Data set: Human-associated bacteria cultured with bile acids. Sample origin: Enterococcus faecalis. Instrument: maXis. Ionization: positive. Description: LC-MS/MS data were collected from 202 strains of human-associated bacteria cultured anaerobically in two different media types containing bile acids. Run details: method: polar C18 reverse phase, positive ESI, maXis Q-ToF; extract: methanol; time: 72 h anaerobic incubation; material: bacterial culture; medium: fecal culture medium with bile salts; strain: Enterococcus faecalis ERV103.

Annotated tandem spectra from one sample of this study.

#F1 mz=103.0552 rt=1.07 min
75.022 4
76.032 6
77.040 100 C6H5+ (C2H2 lost)
77.081 1
78.044 4
87.023 3
95.050 30
96.956 1
101.038 1
103.055 39 precursor
Annotation: The ion is C8H7+.

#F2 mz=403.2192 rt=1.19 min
86.097 22 C5H12N+
112.076 5 C6H10NO+
112.090 4
129.103 5 C6H13N2O+
141.104 6 C7H13N2O+
157.097 6 C7H13N2O2+
167.086 6 C13H11+
173.128 9
175.120 4 C6H15N4O2+
185.094 13 C8H13N2O3+
195.077 4 C9H11N2O3+
203.104 100 C8H15N2O4+
204.108 9
290.134 7 C11H20N3O6+
Annotation: Likely formula C17H30N4O7 ([M+H]+, ion C17H31N4O7+).
Structure candidates for C17H30N4O7 [M+H]+, most likely first: CCC(C)C(N)C(=O)NC(CO)C(=O)N1CCCC1C(=O)NC(CO)C(=O)O (in silico) 0.10; CC(C)CC(N)C(=O)NC(CO)C(=O)N1CCCC1C(=O)NC(CO)C(=O)O (in silico) 0.06; other 0.84

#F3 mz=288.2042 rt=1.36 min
84.082 18 C5H10N+
86.097 98 C5H12N+
87.099 11
112.088 18 C5H10N3+
114.101 12
116.071 34 C5H10NO2+
129.100 14
130.099 13
158.092 32 C6H12N3O2+
175.120 100 C6H15N4O2+
177.088 11
254.179 9
271.181 9
288.204 34 precursor
Annotation: The ion is C12H26N5O3+.

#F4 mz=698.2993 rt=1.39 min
120.082 58 C8H10N+
176.107 22 C11H14NO+
199.073 29
216.098 100
217.084 35
221.129 34 C12H17N2O2+
231.115 75 C13H15N2O2+
234.112 29 C9H12N7O+
249.127 61 C16H15N3+•
327.128 21
345.141 24
360.156 62
447.185 21
698.304 27 precursor
Annotation: Likely formula C29H43N7O13 ([M+H]+, ion C29H44N7O13+).
Structure candidates for C29H43N7O13 [M+H]+, most likely first: CC(O)C(NC(=O)C(N)Cc1ccccc1)C(=O)NC(CCC(=O)O)C(=O)NC(CO)C(=O)NC(CCC(N)=O)C(=O)NC(CO)C(=O)O (in silico) 0.17; other 0.83

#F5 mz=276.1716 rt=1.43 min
84.082 76 C5H10N+
86.098 49 C5H12N+
91.055 82 C7H7+
92.061 16
98.027 14
112.077 18 C6H10NO+
113.036 18 C4H5N2O2+
120.082 100 C8H10N+
121.084 15
136.078 24
175.087 84 C10H11N2O+
186.134 16
231.150 28 C14H19N2O+ (CH3NO lost)
259.144 57 C15H19N2O2+ (NH3 lost)
Annotation: The ion is C15H22N3O2+.
Structure candidates for C15H21N3O2 [M+H]+, most likely first: 3-(4-aminobutyl)-6-benzylpiperazine-2,5-dione, NCCCCC1NC(=O)C(Cc2ccccc2)NC1=O 0.41; other 0.59

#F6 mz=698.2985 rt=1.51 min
120.081 61 C8H10N+
199.074 25
216.099 89
217.084 56
221.129 47 C12H17N2O2+
231.114 100 C13H15N2O2+
234.110 29
249.125 54 C13H17N2O3+
304.116 27
321.142 32
327.131 36
360.157 55
378.166 27
698.298 42 precursor
Annotation: Likely formula C29H43N7O13 ([M+H]+, ion C29H44N7O13+). Likely class: Carboxylic acids and derivatives.
Structure candidates for C29H43N7O13 [M+H]+, most likely first: CC(O)C(NC(=O)C(N)Cc1ccccc1)C(=O)NC(CCC(=O)O)C(=O)NC(CO)C(=O)NC(CCC(N)=O)C(=O)NC(CO)C(=O)O (in silico) 0.17; other 0.83

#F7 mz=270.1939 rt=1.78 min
84.081 4 C5H10N+
85.040 4
86.097 10 C5H12N+
98.060 27 C5H8NO+
120.083 5
138.130 10
141.104 8
166.124 10 C10H16NO+
183.150 61 C10H19N2O+ (C2H5N3O lost)
184.154 5
211.145 100 C11H19N2O2+ (CH5N3 lost)
212.148 10
253.167 8 C12H21N4O2+ (NH3 lost)
270.195 21 precursor
Annotation: Likely formula C12H23N5O2 ([M+H]+, ion C12H24N5O2+).
Structure candidates for C12H23N5O2 [M+H]+, most likely first: cyclo(L-Leu-Arg), CC(C)CC1NC(=O)C(CCCNC(=N)N)NC1=O 0.44; CCC(C)C1NC(=O)C(CCCNC(=N)N)NC1=O (in silico) 0.07; other 0.49

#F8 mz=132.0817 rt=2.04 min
77.039 5 C6H5+ (C3H5N lost)
78.998 4
80.051 3
88.954 5
90.049 23
103.055 8 C8H7+ (CH3N lost)
105.070 12 C8H9+ (HCN lost)
106.064 4
107.047 5
115.055 23 C9H7+ (NH3 lost)
116.059 8
117.058 100 C8H7N+•
118.062 4
130.066 44
Annotation: The ion is C9H10N+. Possibly formed in the source.
